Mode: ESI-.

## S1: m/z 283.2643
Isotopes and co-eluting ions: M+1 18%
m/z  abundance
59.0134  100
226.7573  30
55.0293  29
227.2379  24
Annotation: Composition C18H35O2-; not identified further. (p = 1.00). It comes off at 193 s. CE 35.
Peak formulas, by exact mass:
- 59.0134 C2H3O2-
- 227.2379 C15H31O- (C3H4O lost)

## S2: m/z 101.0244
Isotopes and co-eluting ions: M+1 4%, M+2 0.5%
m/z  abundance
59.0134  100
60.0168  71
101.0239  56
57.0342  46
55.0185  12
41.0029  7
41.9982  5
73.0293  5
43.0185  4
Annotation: Composition C4H5O3-; not identified further. (p = 1.00). It comes off at 194 s. CE 35.
Peak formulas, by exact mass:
- 41.0029 C2HO- (C2H4O2 lost)
- 43.0185 C2H3O- (C2H2O2 lost)
- 55.0185 C3H3O- (CH2O2 lost)
- 57.0342 C3H5O- (CO2 lost)
- 59.0134 C2H3O2- (C2H2O lost)
- 73.0293 C3H5O2- (CO lost)
- 101.0239 C4H5O3- (precursor)

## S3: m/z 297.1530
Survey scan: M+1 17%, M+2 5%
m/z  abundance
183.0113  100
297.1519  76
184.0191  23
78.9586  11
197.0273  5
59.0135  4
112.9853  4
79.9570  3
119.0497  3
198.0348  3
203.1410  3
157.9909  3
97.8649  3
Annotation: Ion C16H25O3S-, likely [M-H]- of C16H26O3S; structure open. Likely class: Benzene and substituted derivatives. (p = 0.98). It comes off at 194 s. CE 35.
Candidates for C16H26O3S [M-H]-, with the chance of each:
- 4-decan-3-ylbenzenesulfonic acid, CCCCCCCC(CC)c1ccc(S(=O)(=O)O)cc1 0.12
- 4-decan-2-ylbenzenesulfonic acid, CCCCCCCCC(C)c1ccc(S(=O)(=O)O)cc1 0.07
- 4-decylbenzenesulfonic acid, CCCCCCCCCCc1ccc(S(=O)(=O)O)cc1 0.05
- 4-decan-5-ylbenzenesulfonic acid, CCCCCC(CCCC)c1ccc(S(=O)(=O)O)cc1 0.04
- C10-LAS, CCCCCCC(CCC)c1ccc(S(=O)(=O)O)cc1 0.04
- something else 0.68
Peak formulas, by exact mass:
- 59.0135 C2H3O2-
- 183.0113 C8H7O3S- (C8H18 lost)
- 184.0191 C8H8O3S-•
- 197.0273 C9H9O3S- (C7H16 lost)
- 297.1519 C16H25O3S- (precursor)

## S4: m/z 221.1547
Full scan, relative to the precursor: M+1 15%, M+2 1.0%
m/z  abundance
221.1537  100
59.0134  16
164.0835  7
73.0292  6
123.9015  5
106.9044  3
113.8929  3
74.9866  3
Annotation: Composition C14H21O2-; not identified further. Likely class: Benzene and substituted derivatives. (p = 1.00). It comes off at 194 s. CE 35.
Peak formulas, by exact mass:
- 59.0134 C2H3O2- (C12H18 lost)
- 73.0292 C3H5O2- (C11H16 lost)
- 164.0835 C10H12O2-•
- 221.1537 C14H21O2- (precursor)

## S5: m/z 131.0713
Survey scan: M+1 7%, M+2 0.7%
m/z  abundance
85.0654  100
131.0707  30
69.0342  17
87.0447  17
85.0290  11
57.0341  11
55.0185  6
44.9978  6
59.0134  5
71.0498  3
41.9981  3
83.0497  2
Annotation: Composition C6H11O3-; not identified further. (p = 1.00). It comes off at 195 s. CE 35.
Peak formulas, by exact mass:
- 44.9978 CHO2- (C5H10O lost)
- 55.0185 C3H3O- (C3H8O2 lost)
- 57.0341 C3H5O- (C3H6O2 lost)
- 59.0134 C2H3O2- (C4H8O lost)
- 69.0342 C4H5O- (C2H6O2 lost)
- 85.0290 C4H5O2- (C2H6O lost)
- 85.0654 C5H9O- (CH2O2 lost)
- 87.0447 C4H7O2- (C2H4O lost)
- 131.0707 C6H11O3- (precursor)

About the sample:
Organism or sample type: Homo sapiens
Instrument: Thermo Orbitrap Fusion Lumos Tribrid
Method: HILIC negative
Time: day 28 after CAR T infusion
Treatment: CD19 CAR T cell therapy
Clinical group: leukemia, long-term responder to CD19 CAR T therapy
Material: bone marrow serum
Run details: sample source: Bone marrow serum
Data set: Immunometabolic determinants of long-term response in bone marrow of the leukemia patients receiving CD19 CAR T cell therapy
